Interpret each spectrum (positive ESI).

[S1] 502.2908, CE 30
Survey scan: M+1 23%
strong (>30%): 502.2914 [precursor] 236.1281 [C13H18NO3+] 137.0595 [C8H9O2+]
medium (5-30%): 72.0812 [C4H10N+] 86.0966 [C5H12N+] 179.0701 [C10H11O3+] 89.0597 67.9423 143.1179 [C7H15N2O+] 250.1439 [C14H20NO3+] 100.0755 [C5H10NO+] 70.0657 [C4H8N+] 171.1130 [C8H15N2O2+] 84.0808 [C5H10N+]
weak (<5%): 67.9463 237.1317 133.0860 146.1173 [C7H16NO2+]
ID: Ion C27H40N3O6+, likely [M+H]+ of C27H39N3O6; structure open. Likely class: Phenols. (p = 0.95). It comes off at 416 s.
Chance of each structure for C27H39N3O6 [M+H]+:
  COc1cc(CCC(=O)NCCCCNCCCNC(=O)CCc2ccc(O)c(OC)c2)ccc1O (in silico), p=16%
  COc1ccc(CCC(=O)NCCCCNCCCNC(=O)CCc2ccc(OC)c(O)c2)cc1O (in silico), p=3%
  none of these, p=81%

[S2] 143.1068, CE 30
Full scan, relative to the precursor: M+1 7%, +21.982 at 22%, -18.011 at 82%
strong (>30%): 85.0651 [C5H9O+ loss of C3H6O]
medium (5-30%): 97.1010 [C7H13+ loss of CH2O2] 120.0235 104.9794
ID: Composition C8H15O2+; not identified further. (p = 1.00). It comes off at 417 s.
Chance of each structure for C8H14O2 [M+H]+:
  6-Methylheptan-2,4-dione, CC(=O)CC(=O)CC(C)C, p=11%
  none of these, p=89%

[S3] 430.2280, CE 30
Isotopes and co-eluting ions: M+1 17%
strong (>30%): 117.0546 [C5H9O3+] 59.0497 [C3H7O+] 103.0389 [C4H7O3+]
medium (5-30%): 395.1907 [C17H31O10+ loss of H2O + NH3] 430.2271 [precursor] 89.0596 [C4H9O2+] 87.0441 [C4H7O2+] 161.0804 [C7H13O4+] 413.2016 [C17H33O11+ loss of NH3] 133.0858 [C6H13O3+] 86.0964
weak (<5%): 147.0647 [C6H11O4+] 355.1926
ID: Composition C17H36NO11+; not identified further. Likely class: Carboxylic acids and derivatives. (p = 1.00). It comes off at 418 s.

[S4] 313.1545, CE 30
strong (>30%): 120.0807 [C8H10N+]
medium (5-30%): 313.1552 [precursor] 166.0863 [C9H12NO2+] 89.0596
weak (<5%): 85.0285 [C4H5O2+]
ID: Phe-Phe, NC(Cc1ccccc1)C(=O)NC(Cc1ccccc1)C(=O)O or a close isomer (C18H20N2O3, [M+H]+). Likely class: Carboxylic acids and derivatives. (p = 0.95). It comes off at 428 s.
Chance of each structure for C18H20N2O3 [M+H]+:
  Phe-Phe, NC(Cc1ccccc1)C(=O)NC(Cc1ccccc1)C(=O)O, p=95%
  none of these, p=5%

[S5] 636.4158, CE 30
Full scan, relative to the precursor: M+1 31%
strong (>30%): 89.0597 [C4H9O2+] 636.4193 [precursor] 133.0857 [C6H13O3+]
medium (5-30%): 591.3581 [C26H55O14+ loss of C2H7N] 103.0389 [C4H7O3+] 177.1117 [C8H17O4+] 87.0440 [C4H7O2+] 315.1350
weak (<5%): 131.0701 [C6H11O3+]
ID: Ion C28H62NO14+, likely [M+NH4]+ of C28H58O14; structure open. Likely class: Organooxygen compounds. (p = 0.91). It comes off at 430 s.
Chance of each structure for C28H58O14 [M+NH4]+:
  CCOCCOCCOCCOCCOCCOCCOCCOCCOCCOCCOCCOCCOCCO, p=19%
  OCCOCCOCCOCCOCCOCCOCCCCOCCOCCOCCOCCOCCOCCO (in silico), p=13%
  none of these, p=68%

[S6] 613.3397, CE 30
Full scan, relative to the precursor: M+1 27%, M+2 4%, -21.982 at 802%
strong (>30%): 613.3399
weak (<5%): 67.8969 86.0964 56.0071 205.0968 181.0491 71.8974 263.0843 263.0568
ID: Unassigned. It comes off at 433 s.

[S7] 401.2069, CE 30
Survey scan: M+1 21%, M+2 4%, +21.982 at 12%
strong (>30%): 401.2073 [precursor] 72.0812 [C4H10N+] 220.1333 [C13H18NO2+] 236.1279 [C13H18NO3+]
medium (5-30%): 237.1597 [C13H21N2O2+] 253.1541 [C13H21N2O3+] 107.0490 [C7H7O+] 123.0439 [C7H7O2+] 165.0551 [C9H9O3+] 215.1395 [C10H19N2O3+] 149.0597 [C9H9O2+] 70.0655 [C4H8N+]
weak (<5%): 159.0920 [C10H11N2+] 170.0607 [C11H8NO+] 86.0962 [C5H12N+] 89.1076 [C4H13N2+] 305.3162 189.8004
ID: Ion C22H29N2O5+, likely [M+H]+ of C22H28N2O5; structure open. Likely class: Phenols. (p = 0.98). It comes off at 434 s.
Chance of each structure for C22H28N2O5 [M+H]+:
  O=C(CCc1ccc(O)cc1)NCCCCNC(=O)CCc1ccc(O)c(O)c1 (in silico), p=21%
  none of these, p=79%

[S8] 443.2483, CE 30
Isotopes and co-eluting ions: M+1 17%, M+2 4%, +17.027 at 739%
strong (>30%): 117.0545 [C5H9O3+] 89.0597 [C4H9O2+]
medium (5-30%): 59.0497 [C3H7O+] 133.0857 [C6H13O3+] 177.1118 [C8H17O4+] 161.0805 [C7H13O4+] 87.0441 [C4H7O2+]
ID: Ion C19H39O11+, likely [M+H]+ of C19H38O11; structure open. Likely class: Carboxylic acids and derivatives. (p = 0.98). It comes off at 437 s.
Chance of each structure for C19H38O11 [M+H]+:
  COC(=O)COCCOCCOCCOCCOCCOCCOCCOCCO, p=43%
  O=C(O)CCOCCOCCOCCOCCOCCOCCOCCOCCO, p=10%
  none of these, p=47%

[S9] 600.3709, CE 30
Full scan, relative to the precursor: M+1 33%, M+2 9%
strong (>30%): 171.1126 [C8H15N2O2+] 143.1178 [C7H15N2O+] 86.0965 [C5H12N+] 242.1496 [C11H20N3O3+] 511.3235 [C24H43N6O6+ loss of C3H7NO2] 600.3713 [precursor]
medium (5-30%): 341.2184 [C16H29N4O4+] 72.0812 [C4H10N+] 228.1343 [C10H18N3O3+] 359.2295 [C16H31N4O5+] 398.2391 [C18H32N5O5+] 299.1723 483.3275 [C23H43N6O5+] 313.2223 [C15H29N4O3+] 211.1799 [C12H23N2O+] 197.1277 [C10H17N2O2+] 493.3130 [C24H41N6O5+] 203.1387 [C9H19N2O3+]
ID: Ion C27H50N7O8+, likely [M+H]+ of C27H49N7O8; structure open. (p = 0.92). It comes off at 438 s.

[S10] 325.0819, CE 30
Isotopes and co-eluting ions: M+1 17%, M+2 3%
strong (>30%): 325.0820 [precursor] 279.0765 [C16H11N2O3+ loss of CH2O2] 297.0872 [C16H13N2O4+ loss of CO]
medium (5-30%): 59.0497 89.0597 87.0442 222.0787 133.0856
weak (<5%): 280.0806 117.0908
ID: Formula C17H12N2O5 ([M+H]+), rings plus double bonds: 13. No structure assigned. It comes off at 441 s.

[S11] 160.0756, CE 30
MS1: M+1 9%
strong (>30%): 118.0649 [C8H8N+ loss of C2H2O] 132.0806 [C9H10N+ loss of CO]
medium (5-30%): 160.0756 [precursor] 131.9739 149.9850
weak (<5%): 131.0729 130.0648 [C9H8N+ loss of CH2O]
ID: Composition C10H10NO+; not identified further. Likely class: Indoles and derivatives. Possibly formed in the source. (p = 1.00). It comes off at 448 s.

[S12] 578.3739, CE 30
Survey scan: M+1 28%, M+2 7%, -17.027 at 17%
strong (>30%): 89.0597 [C4H9O2+] 133.0857 [C6H13O3+]
medium (5-30%): 561.3483 [C25H53O13+ loss of NH3] 87.0441 [C4H7O2+] 503.3062 [C22H47O12+ loss of C3H9NO] 177.1118 [C8H17O4+] 578.3771 [precursor] 59.0497 [C3H7O+]
weak (<5%): 221.1380 [C10H21O5+]
ID: Ion C25H56NO13+, likely [M+NH4]+ of C25H52O13; structure open. Likely class: Organooxygen compounds. (p = 0.97). It comes off at 448 s.
Chance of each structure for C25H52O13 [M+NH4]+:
  COCCOCCOCCOCCOCCOCCOCCOCCOCCOCCOCCOCCO, p=30%
  CC(O)COCCOCCOCCOCCOCCOCCOCCOCCOCCOCCOCCO, p=13%
  OCCCOCCOCCOCCOCCOCCOCCOCCOCCOCCOCCOCCO (in silico), p=4%
  none of these, p=53%

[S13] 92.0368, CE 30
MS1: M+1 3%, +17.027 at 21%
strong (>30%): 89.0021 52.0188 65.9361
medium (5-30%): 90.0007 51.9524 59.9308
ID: No annotation. It comes off at 452 s.

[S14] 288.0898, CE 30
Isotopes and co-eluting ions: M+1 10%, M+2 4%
strong (>30%): 156.0654 [C7H10NO3+] 288.0900 [precursor] 270.0796 [C12H16NO4S+ loss of H2O] 168.0657 [C8H10NO3+] 87.0264 [C4H7S+]
medium (5-30%): 214.0711 [C9H12NO5+ loss of C3H6S] 224.0735 [C11H14NO2S+ loss of CH2O2 + H2O] 110.0599 [C6H8NO+] 115.0211 [C5H7OS+] 73.0286 [C3H5O2+] 107.0494 [C7H7O+] 242.0837 [C11H16NO3S+ loss of CH2O2] 95.0485 [C6H7O+] 133.0319 [C5H9O2S+] 89.0597 [C4H9O2+]
weak (<5%): 270.1700 178.0682 [C10H12NS+]
ID: Ion C12H18NO5S+, likely [M+H]+ of C12H17NO5S; structure open. Likely class: Carboxylic acids and derivatives. (p = 0.92). It comes off at 457 s.

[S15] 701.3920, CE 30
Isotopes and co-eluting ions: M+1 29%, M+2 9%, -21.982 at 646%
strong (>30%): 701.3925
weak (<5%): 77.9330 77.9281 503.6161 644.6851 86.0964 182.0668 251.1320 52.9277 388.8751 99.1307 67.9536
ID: Unknown. It comes off at 457 s.

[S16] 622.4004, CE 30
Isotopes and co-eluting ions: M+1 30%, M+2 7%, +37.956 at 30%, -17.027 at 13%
strong (>30%): 89.0597 [C4H9O2+] 133.0858 [C6H13O3+]
medium (5-30%): 622.4016 [precursor] 177.1119 [C8H17O4+] 87.0441 [C4H7O2+] 605.3738 [C27H57O14+ loss of NH3] 547.3325 [C24H51O13+ loss of C3H9NO] 59.0497 [C3H7O+]
weak (<5%): 131.0702 [C6H11O3+]
ID: Ion C27H60NO14+, likely [M+NH4]+ of C27H56O14; structure open. Likely class: Organooxygen compounds. (p = 0.94). It comes off at 461 s.
Chance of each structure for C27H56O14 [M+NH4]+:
  COCCOCCOCCOCCOCCOCCOCCOCCOCCOCCOCCOCCOCCO, p=30%
  CC(O)COCCOCCOCCOCCOCCOCCOCCOCCOCCOCCOCCOCCO (in silico), p=4%
  none of these, p=66%

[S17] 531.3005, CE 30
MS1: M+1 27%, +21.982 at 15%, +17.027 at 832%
strong (>30%): 117.0545 [C5H9O3+] 89.0597 [C4H9O2+]
medium (5-30%): 133.0858 [C6H13O3+] 59.0497 [C3H7O+] 161.0809 [C7H13O4+] 87.0440 [C4H7O2+] 177.1120 [C8H17O4+] 103.0390 [C4H7O3+]
ID: Ion C23H47O13+, likely [M+H]+ of C23H46O13; structure open. (p = 0.93). It comes off at 468 s.
Chance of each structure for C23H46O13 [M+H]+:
  COC(=O)COCCOCCOCCOCCOCCOCCOCCOCCOCCOCCO, p=30%
  O=C(O)CCOCCOCCOCCOCCOCCOCCOCCOCCOCCOCCO, p=27%
  none of these, p=43%

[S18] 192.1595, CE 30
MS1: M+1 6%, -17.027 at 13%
strong (>30%): 74.0605 [C3H8NO+] 122.0810 [C4H12NO3+ loss of C5H10]
medium (5-30%): 86.0602 [C4H8NO+] 56.0502 [C3H6N+] 192.1596 [precursor] 104.0707 [C4H10NO2+ loss of C5H12O] 58.0656 [C3H8N+] 87.0680 149.0233
ID: Ion formula probably C9H22NO3+. (p = 0.83). It comes off at 472 s.

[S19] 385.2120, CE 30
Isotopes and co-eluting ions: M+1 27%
strong (>30%): 220.1332 [C13H18NO2+] 89.0597 385.2120 [precursor] 237.1597 [C13H21N2O2+] 72.0812 [C4H10N+] 133.0858 103.0389 [C4H7O3+] 107.0490 [C7H7O+] 87.0441 [C4H7O2+]
medium (5-30%): 177.1120 73.0288 [C3H5O2+] 80.0547 221.1379 149.0597 [C9H9O2+] 369.2105 340.2092 102.0676 199.1255
ID: Composition C22H29N2O4+; not identified further. (p = 0.95). It comes off at 472 s.

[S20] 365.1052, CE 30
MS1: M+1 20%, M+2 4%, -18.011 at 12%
strong (>30%): 107.0490 [C7H7O+] 133.0646 [C9H9O+] 267.1379 [C18H19O2+ loss of H2O4S] 147.0803 [C10H11O+]
medium (5-30%): 347.0948 [C18H19O5S+ loss of H2O] 159.0805 [C11H11O+] 187.0057 [C7H7O4S+] 121.0645 [C8H9O+] 173.0961 [C12H13O+]
ID: Composition C18H21O6S+; not identified further. (p = 0.97). It comes off at 474 s.

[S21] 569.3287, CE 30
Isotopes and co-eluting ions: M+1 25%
strong (>30%): 101.0709 [C4H9N2O+] 339.1663 [C15H23N4O5+] 183.1129 [C9H15N2O2+] 84.0445 [C4H6NO+] 452.2501 [C21H34N5O6+] 86.0964 [C5H12N+]
medium (5-30%): 211.1082 [C10H15N2O3+] 72.0812 [C4H10N+] 424.2538 [C20H34N5O5+] 129.0656 [C5H9N2O2+] 231.1710 [C11H23N2O3+] 118.0861 [C5H12NO2+] 228.1350 [C10H18N3O3+] 197.1283 [C10H17N2O2+] 569.3214 340.1674 68.8865 311.1715 [C14H23N4O4+]
ID: Ion C26H45N6O8+, likely [M+H]+ of C26H44N6O8; structure open. Likely class: Polypeptides. (p = 0.93). It comes off at 477 s.
Chance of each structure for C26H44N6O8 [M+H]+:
  CCC(C)C(NC(=O)C(CCC(N)=O)NC(=O)C(NC(=O)C1CCC(=O)N1)C(C)C)C(=O)NC(C(=O)O)C(C)C (in silico), p=6%
  CC(C)CC(NC(=O)C(CCC(N)=O)NC(=O)C(NC(=O)C1CCC(=O)N1)C(C)C)C(=O)NC(C(=O)O)C(C)C (in silico), p=5%
  none of these, p=89%

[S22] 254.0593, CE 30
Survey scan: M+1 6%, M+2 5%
strong (>30%): 156.0113 [C6H6NO2S+ loss of C4H6N2O] 254.0589 [precursor] 108.0443 [C6H6NO+]
medium (5-30%): 93.0573 [C6H7N+•] 99.0554 [C4H7N2O+] 92.0493 [C6H6N+] 188.0820 [C10H10N3O+ loss of H2O2S] 147.0792 [C8H9N3+•] 160.0865 [C9H10N3+ loss of CH2O3S] 68.0499 [C4H6N+] 148.0865 [C8H10N3+] 98.9842
weak (<5%): 110.0604 [C6H8NO+] 146.0710 [C8H8N3+] 218.1258
ID: Ion C10H12N3O3S+, likely [M+H]+ of C10H11N3O3S; structure open. Likely class: Benzene and substituted derivatives. (p = 1.00). It comes off at 477 s.

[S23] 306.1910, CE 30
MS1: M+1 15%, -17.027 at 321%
strong (>30%): 253.1436 [C14H21O4+ loss of 2 H2O + NH3] 235.1330 [C14H19O3+ loss of H9NO3] 217.1224 [C14H17O2+ loss of H11NO4] 121.0649 [C8H9O+]
medium (5-30%): 95.0854 [C7H11+] 193.1228 [C12H17O2+] 211.1325 [C12H19O3+ loss of C2H9NO3] 207.1374 [C13H19O2+ loss of CH9NO4] 147.1166 [C11H15+] 175.1119 [C12H15O+] 199.1111 81.0701 [C6H9+] 109.0647 [C7H9O+] 93.0700 [C7H9+] 139.0756 [C8H11O2+] 289.1642 [C14H25O6+ loss of NH3] 125.0595 [C7H9O2+] 229.1440 [C12H21O4+ loss of C2H7NO2]
ID: Ion C14H28NO6+, likely [M+NH4]+ of C14H24O6; structure open. (p = 0.97). It comes off at 478 s.
Chance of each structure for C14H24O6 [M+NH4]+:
  3,10-dihydroxy-4,9-dimethyldodec-6-enedioic acid, CC(CC=CCC(C)C(O)CC(=O)O)C(O)CC(=O)O, p=35%
  none of these, p=65%

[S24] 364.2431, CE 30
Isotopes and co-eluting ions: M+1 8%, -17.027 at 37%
strong (>30%): 89.0597 [C4H9O2+] 133.0858 [C6H13O3+] 73.0288 [C3H5O2+] 177.1123 [C8H17O4+]
medium (5-30%): 221.1383 [C10H21O5+] 80.0546 102.0674 318.1971 199.1252 347.2171 [C16H31N2O6+ loss of NH3] 87.0439 [C4H7O2+] 243.1517 59.0497 [C3H7O+] 124.0808 155.0988 164.1043
weak (<5%): 130.0859 [C6H12NO2+]
ID: The ion is best explained as C16H34N3O6+. It comes off at 483 s.

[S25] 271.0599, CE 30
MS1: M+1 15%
strong (>30%): 271.0598 [precursor]
medium (5-30%): 215.0698 [C13H11O3+ loss of C2O2]
weak (<5%): 68.0530 153.0180 [C7H5O4+] 197.0597 [C13H9O2+ loss of C2H2O3] 225.0556 68.0490 171.0630 243.0659 [C14H11O4+ loss of CO] 71.0859 169.0645 [C12H9O+] 145.0284 [C9H5O2+] 253.0494 [C15H9O4+ loss of H2O] 55.0549 206.9645 96.0395
ID: Composition C15H11O5+; not identified further. (p = 1.00). It comes off at 497 s.

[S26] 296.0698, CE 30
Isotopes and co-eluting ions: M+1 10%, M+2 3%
strong (>30%): 296.0702 [precursor] 134.0599 [C8H8NO+ (*c1ccc(NC(C)=O)cc1)] 198.0221 [C8H8NO3S+ (*S(=O)(=O)c1ccc(NC(C)=O)cc1)]
medium (5-30%): 136.0757 [C8H10NO+ (*c1ccc(NC(C)=O)cc1)] 108.0443 [C6H6NO+] 188.0819 [C10H10N3O+] 67.9866 194.0386 [C8H8N3OS+] 160.0872 [C9H10N3+] 162.0662 [C8H8N3O+] 65.0392 [C5H5+] 93.0336 [C6H5O+] 190.0977 [C10H12N3O+] 99.0554 [C4H7N2O+ (*Nc1cc(C)on1)] 146.0715 [C8H8N3+]
weak (<5%): 93.0572 [C6H7N+•] 150.0551 [C8H8NO2+] 189.0867
ID: [M+H]+, C12H13N3O4S, CC(=O)Nc1ccc(S(=O)(=O)Nc2cc(C)on2)cc1, Acetyl-sulfamethoxazole [level 2]. (Benzene and substituted derivatives). It comes off at 501 s.

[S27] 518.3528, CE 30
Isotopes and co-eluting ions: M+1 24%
strong (>30%): 89.0597 [C4H9O2+] 87.0441 [C4H7O2+] 59.0497 [C3H7O+] 133.0858 [C6H13O3+]
medium (5-30%): 327.2008 [C14H31O8+] 177.1116 [C8H17O4+] 117.0908 [C6H13O2+] 501.3265 [C23H49O11+ loss of NH3] 221.1378 [C10H21O5+] 385.2414 [C17H37O9+] 103.0388 [C4H7O3+] 73.0287 [C3H5O2+] 443.2813 518.3541 [precursor] 299.0613 102.0676 131.0704 [C6H11O3+] 80.0548
ID: Ion C23H52NO11+, likely [M+NH4]+ of C23H48O11; structure open. Likely class: Organooxygen compounds. (p = 0.95). It comes off at 504 s.
Chance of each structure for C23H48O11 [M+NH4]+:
  CC(CO)OCC(C)OCC(C)OCCOCCOCCOCCOCCOCCOCCO (in silico), p=16%
  none of these, p=84%

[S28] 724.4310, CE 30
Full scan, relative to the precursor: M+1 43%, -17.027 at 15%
strong (>30%): 117.0545 [C5H9O3+] 89.0597 [C4H9O2+] 59.0497 [C3H7O+] 724.4336 [precursor] 133.0858 [C6H13O3+]
medium (5-30%): 707.4058 [C31H63O17+ loss of NH3] 87.0442 [C4H7O2+] 177.1120 [C8H17O4+] 86.0602 161.0811 [C7H13O4+] 73.0289 [C3H5O2+]
ID: Ion C31H66NO17+, likely [M+NH4]+ of C31H62O17; structure open. Likely class: Carboxylic acids and derivatives. (p = 0.93). It comes off at 513 s.
Chance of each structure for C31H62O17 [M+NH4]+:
  COC(=O)COCCOCCOCCOCCOCCOCCOCCOCCOCCOCCOCCOCCOCCOCCO, p=44%
  O=C(O)CCOCCOCCOCCOCCOCCOCCOCCOCCOCCOCCOCCOCCOCCOCCO, p=9%
  none of these, p=47%

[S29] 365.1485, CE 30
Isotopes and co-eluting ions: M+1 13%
strong (>30%): 183.0779 [C6H16O4P+] 98.9841 [H4O4P+] 127.0154 [C2H8O4P+] 155.0465 [C4H12O4P+]
medium (5-30%): 67.9611
weak (<5%): 67.9652 117.0547 [C5H9O3+]
ID: Composition C12H31O8P2+; not identified further. Likely class: Organic phosphoric acids and derivatives. (p = 1.00). It comes off at 515 s.

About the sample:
Mass spectrometer: Thermo Scientific Q Exactive Plus
